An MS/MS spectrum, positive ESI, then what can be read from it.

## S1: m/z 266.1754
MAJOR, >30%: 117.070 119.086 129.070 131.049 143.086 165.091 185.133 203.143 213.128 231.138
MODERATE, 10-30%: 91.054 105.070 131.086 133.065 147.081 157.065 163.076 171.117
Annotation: Likely formula C15H20O3 ([M+NH4]+, ion C15H24NO3+). Confidence 0.98. It comes off at 7.6 min.

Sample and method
Source given for the study: Ocean Environmental Samples
MS platform: Q Exactive
Sample metadata: method: Q Exactive
Dataset: 220420 EcoHABMBARI0421 EnvMetabOrbi
Keywords: Ocean
Accession: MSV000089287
